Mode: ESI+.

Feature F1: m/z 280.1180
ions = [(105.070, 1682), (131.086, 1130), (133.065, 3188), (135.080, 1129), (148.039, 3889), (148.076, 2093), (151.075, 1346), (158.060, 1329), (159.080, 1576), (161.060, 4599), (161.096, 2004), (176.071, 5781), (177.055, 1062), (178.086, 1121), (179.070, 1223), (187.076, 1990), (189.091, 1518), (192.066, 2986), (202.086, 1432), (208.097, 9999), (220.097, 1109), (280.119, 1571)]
Composition C14H18NO5+; not identified further. Observed at 1.0 min.
Ranked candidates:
  C=C1C(O)C2(C(=O)N1OC)C(=CCC)C=CC(=O)C2O as [M+H]+, p=0.32
  CCC=C1C=CC(=O)C(O)C12C(=O)N(OC)C1(C)OC21 as [M+H]+, p=0.08
  CC=CC1C=CC(=O)C(O)C12C(=O)N(OC)C(C)(O)C2O as [M+H-H2O]+, p=0.04
  none of these, p=0.56
Fragment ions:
  105.070 = C8H9+
  131.086 = C10H11+
  133.065 = C9H9O+
  135.080 = C9H11O+
  148.039 = C8H6NO2+
  148.076 = C9H10NO+
  151.075 = C9H11O2+
  158.060 = C10H8NO+
  159.080 = C11H11O+
  161.060 = C10H9O2+
  161.096 = C11H13O+
  176.071 = C10H10NO2+
  177.055 = C10H9O3+
  178.086 = C10H12NO2+
  179.070 = C10H11O3+
  187.076 = C12H11O2+ loss of C2H7NO3
  189.091 = C12H13O2+ loss of C2H5NO3
  192.066 = C10H10NO3+ loss of C4H8O2
  202.086 = C12H12NO2+ loss of C2H6O3
  208.097 = C11H14NO3+ loss of C3H4O2
  220.097 = C12H14NO3+ loss of C2H4O2
  280.119 = C14H18NO5+ precursor

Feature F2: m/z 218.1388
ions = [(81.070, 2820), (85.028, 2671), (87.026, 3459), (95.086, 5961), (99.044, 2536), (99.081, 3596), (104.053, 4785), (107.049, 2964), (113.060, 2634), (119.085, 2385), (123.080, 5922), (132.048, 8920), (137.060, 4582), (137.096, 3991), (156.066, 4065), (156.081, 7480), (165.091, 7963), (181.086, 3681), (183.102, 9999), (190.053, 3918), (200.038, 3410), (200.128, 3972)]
Composition C10H20NO4+; not identified further. Observed at 1.0 min.
Fragment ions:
  81.070 = C6H9+
  85.028 = C4H5O2+
  95.086 = C7H11+
  99.044 = C5H7O2+
  99.081 = C6H11O+
  107.049 = C7H7O+
  113.060 = C6H9O2+
  119.085 = C9H11+ loss of CH9NO4
  123.080 = C8H11O+ loss of C2H9NO3
  137.060 = C8H9O2+ loss of C2H11NO2
  137.096 = C9H13O+ loss of CH7NO3
  156.066 = C7H10NO3+ loss of C3H10O
  165.091 = C10H13O2+ loss of 2 H2O + NH3
  183.102 = C10H15O3+ loss of H2O + NH3
  200.128 = C10H18NO3+ loss of H2O

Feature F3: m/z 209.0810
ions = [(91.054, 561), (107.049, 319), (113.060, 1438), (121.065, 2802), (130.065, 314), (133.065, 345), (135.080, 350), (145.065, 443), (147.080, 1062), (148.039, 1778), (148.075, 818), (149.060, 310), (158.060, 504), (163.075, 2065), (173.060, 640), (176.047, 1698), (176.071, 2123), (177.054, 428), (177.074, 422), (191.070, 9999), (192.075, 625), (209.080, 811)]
Ion C11H13O4+, likely [M+H]+ of C11H12O4; structure open. Observed at 1.0 min.
Fragment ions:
  91.054 = C7H7+
  113.060 = C6H9O2+ loss of C5H4O2
  121.065 = C8H9O+ loss of C3H4O3
  145.065 = C10H9O+ loss of CH2O2 + H2O
  147.080 = C10H11O+ loss of CH2O3
  163.075 = C10H11O2+ loss of CH2O2
  173.060 = C11H9O2+ loss of 2 H2O
  176.047 = C10H8O3+•
  177.054 = C10H9O3+ loss of CH4O
  191.070 = C11H11O3+ loss of H2O
  209.080 = C11H13O4+ precursor

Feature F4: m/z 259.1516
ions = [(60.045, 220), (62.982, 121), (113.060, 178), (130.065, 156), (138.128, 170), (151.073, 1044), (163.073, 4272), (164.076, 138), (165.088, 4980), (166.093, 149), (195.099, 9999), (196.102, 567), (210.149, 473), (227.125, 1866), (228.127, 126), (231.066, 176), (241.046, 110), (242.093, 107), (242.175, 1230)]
Ion C9H19N6O3+, likely [M+H]+ of C9H18N6O3; structure open. Observed at 1.0 min.
Ranked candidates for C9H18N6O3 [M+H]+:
  COCNc1nc(NCOC)nc(NCOC)n1, p=0.45
  COCNc1nc(N)nc(N(COC)COC)n1, p=0.24
  none of these, p=0.31
Fragment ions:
  163.073 = C6H7N6+ loss of C3H12O3
  165.088 = C6H9N6+ loss of C3H10O3
  195.099 = C7H11N6O+ loss of C2H8O2
  227.125 = C8H15N6O2+ loss of CH4O

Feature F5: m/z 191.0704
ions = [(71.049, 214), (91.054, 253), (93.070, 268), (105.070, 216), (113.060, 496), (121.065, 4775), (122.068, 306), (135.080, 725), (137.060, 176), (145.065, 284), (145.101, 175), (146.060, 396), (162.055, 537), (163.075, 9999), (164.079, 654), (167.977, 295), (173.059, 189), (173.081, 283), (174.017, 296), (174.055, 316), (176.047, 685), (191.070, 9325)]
Composition C11H11O3+; not identified further. May be an in-source fragment of F3. Observed at 1.1 min.
Fragment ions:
  121.065 = C8H9O+ loss of C3H2O2
  135.080 = C9H11O+ loss of C2O2
  163.075 = C10H11O2+ loss of CO
  191.070 = C11H11O3+ precursor

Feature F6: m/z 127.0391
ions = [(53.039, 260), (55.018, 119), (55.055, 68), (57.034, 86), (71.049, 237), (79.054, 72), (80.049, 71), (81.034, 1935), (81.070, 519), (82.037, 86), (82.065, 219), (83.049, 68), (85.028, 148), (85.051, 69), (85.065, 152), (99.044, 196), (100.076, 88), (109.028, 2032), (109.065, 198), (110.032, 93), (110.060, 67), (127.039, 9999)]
Composition C6H7O3+; not identified further. Observed at 1.1 min.
Fragment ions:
  53.039 = C4H5+ loss of C2H2O3
  55.018 = C3H3O+ loss of C3H4O2
  57.034 = C3H5O+ loss of C3H2O2
  71.049 = C4H7O+ loss of C2O2
  81.034 = C5H5O+ loss of CH2O2
  85.028 = C4H5O2+ loss of C2H2O
  99.044 = C5H7O2+ loss of CO
  109.028 = C6H5O2+ loss of H2O
  127.039 = C6H7O3+ precursor

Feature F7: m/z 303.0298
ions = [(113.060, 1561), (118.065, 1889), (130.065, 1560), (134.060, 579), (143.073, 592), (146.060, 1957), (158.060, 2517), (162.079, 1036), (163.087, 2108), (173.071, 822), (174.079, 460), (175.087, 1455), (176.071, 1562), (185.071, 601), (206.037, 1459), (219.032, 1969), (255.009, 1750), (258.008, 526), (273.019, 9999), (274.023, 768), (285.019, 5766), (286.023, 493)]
Ion C12H13Cl2N2O3+, likely [M+H]+ of C12H12Cl2N2O3; structure open. Observed at 1.1 min.
Fragment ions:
  113.060 = C6H9O2+
  118.065 = C8H8N+
  130.065 = C9H8N+
  134.060 = C8H8NO+
  146.060 = C9H8NO+
  158.060 = C10H8NO+
  162.079 = C9H10N2O+•
  163.087 = C9H11N2O+
  173.071 = C10H9N2O+
  175.087 = C10H11N2O+
  176.071 = C10H10NO2+
  185.071 = C11H9N2O+
  206.037 = C11H9ClNO+ loss of CH4ClNO2
  219.032 = C11H8ClN2O+ loss of CH5ClO2
  255.009 = C11H9Cl2N2O+ loss of CH4O2
  258.008 = C11H10Cl2NO2+ loss of CH3NO
  273.019 = C11H11Cl2N2O2+ loss of CH2O
  285.019 = C12H11Cl2N2O2+ loss of H2O

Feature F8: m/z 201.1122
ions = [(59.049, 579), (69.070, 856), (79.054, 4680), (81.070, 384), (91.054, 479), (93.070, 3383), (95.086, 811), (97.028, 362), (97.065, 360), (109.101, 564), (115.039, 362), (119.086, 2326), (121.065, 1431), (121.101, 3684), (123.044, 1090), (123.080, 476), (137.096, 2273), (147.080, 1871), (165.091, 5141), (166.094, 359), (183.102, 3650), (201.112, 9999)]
Ion C10H17O4+, likely [M+H]+ of C10H16O4; structure open. Observed at 1.1 min.
Fragment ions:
  59.049 = C3H7O+
  69.070 = C5H9+
  79.054 = C6H7+
  81.070 = C6H9+
  91.054 = C7H7+
  93.070 = C7H9+
  95.086 = C7H11+
  97.028 = C5H5O2+
  97.065 = C6H9O+
  109.101 = C8H13+ loss of C2H4O4
  115.039 = C5H7O3+ loss of C5H10O
  119.086 = C9H11+ loss of CH6O4
  121.065 = C8H9O+ loss of C2H8O3
  121.101 = C9H13+ loss of CH4O4
  123.044 = C7H7O2+ loss of C3H10O2
  123.080 = C8H11O+ loss of C2H6O3
  137.096 = C9H13O+ loss of CH2O2 + H2O
  147.080 = C10H11O+ loss of 3 H2O
  165.091 = C10H13O2+ loss of 2 H2O
  183.102 = C10H15O3+ loss of H2O
  201.112 = C10H17O4+ precursor

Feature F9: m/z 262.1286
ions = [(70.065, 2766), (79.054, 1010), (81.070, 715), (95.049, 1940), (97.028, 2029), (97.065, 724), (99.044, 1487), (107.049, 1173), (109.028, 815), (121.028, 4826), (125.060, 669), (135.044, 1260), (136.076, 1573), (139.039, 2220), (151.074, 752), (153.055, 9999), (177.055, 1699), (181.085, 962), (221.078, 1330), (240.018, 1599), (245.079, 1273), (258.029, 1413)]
Composition C11H20NO6+; not identified further. Observed at 1.1 min.
Fragment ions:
  79.054 = C6H7+
  81.070 = C6H9+
  95.049 = C6H7O+
  97.028 = C5H5O2+
  97.065 = C6H9O+
  99.044 = C5H7O2+
  107.049 = C7H7O+
  109.028 = C6H5O2+
  121.028 = C7H5O2+
  125.060 = C7H9O2+
  135.044 = C8H7O2+
  139.039 = C7H7O3+
  153.055 = C8H9O3+
  177.055 = C10H9O3+ loss of CH11NO3
  181.085 = C10H13O3+ loss of CH7NO3

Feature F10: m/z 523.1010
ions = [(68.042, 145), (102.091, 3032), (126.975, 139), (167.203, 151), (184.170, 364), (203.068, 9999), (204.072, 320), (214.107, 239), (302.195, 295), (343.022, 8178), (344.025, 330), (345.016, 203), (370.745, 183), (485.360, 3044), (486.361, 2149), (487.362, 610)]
Unassigned. Observed at 1.1 min.

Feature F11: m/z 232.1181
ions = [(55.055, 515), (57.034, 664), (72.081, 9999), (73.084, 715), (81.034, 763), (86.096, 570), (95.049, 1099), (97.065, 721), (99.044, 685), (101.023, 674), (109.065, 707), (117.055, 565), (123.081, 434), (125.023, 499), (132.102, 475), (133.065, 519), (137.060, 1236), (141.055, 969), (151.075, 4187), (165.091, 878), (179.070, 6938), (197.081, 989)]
Composition C10H18NO5+; not identified further. Observed at 1.1 min.
Fragment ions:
  55.055 = C4H7+
  57.034 = C3H5O+
  81.034 = C5H5O+
  95.049 = C6H7O+
  97.065 = C6H9O+
  99.044 = C5H7O2+
  101.023 = C4H5O3+
  109.065 = C7H9O+
  117.055 = C5H9O3+
  123.081 = C8H11O+
  125.023 = C6H5O3+
  133.065 = C9H9O+ loss of CH9NO4
  137.060 = C8H9O2+ loss of C2H9NO3
  141.055 = C7H9O3+ loss of C3H9NO2
  151.075 = C9H11O2+ loss of CH7NO3
  179.070 = C10H11O3+ loss of 2 H2O + NH3
  197.081 = C10H13O4+ loss of H2O + NH3

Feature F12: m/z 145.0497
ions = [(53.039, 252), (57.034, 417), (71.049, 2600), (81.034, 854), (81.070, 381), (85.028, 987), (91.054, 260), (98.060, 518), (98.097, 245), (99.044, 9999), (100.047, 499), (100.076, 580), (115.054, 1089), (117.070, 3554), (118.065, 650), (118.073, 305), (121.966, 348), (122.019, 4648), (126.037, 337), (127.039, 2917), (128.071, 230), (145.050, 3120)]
Composition C6H9O4+; not identified further. Observed at 1.2 min.
Fragment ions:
  57.034 = C3H5O+ loss of C3H4O3
  71.049 = C4H7O+ loss of C2H2O3
  81.034 = C5H5O+ loss of CH2O2 + H2O
  85.028 = C4H5O2+ loss of C2H4O2
  99.044 = C5H7O2+ loss of CH2O2
  127.039 = C6H7O3+ loss of H2O
  145.050 = C6H9O4+ precursor

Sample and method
MS platform: Q Exactive
Run type: pooled QC
Method: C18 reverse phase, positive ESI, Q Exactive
Title: Chemical and Genetic Fungal Diversity
Keywords: LCMS, ALTERNARIA
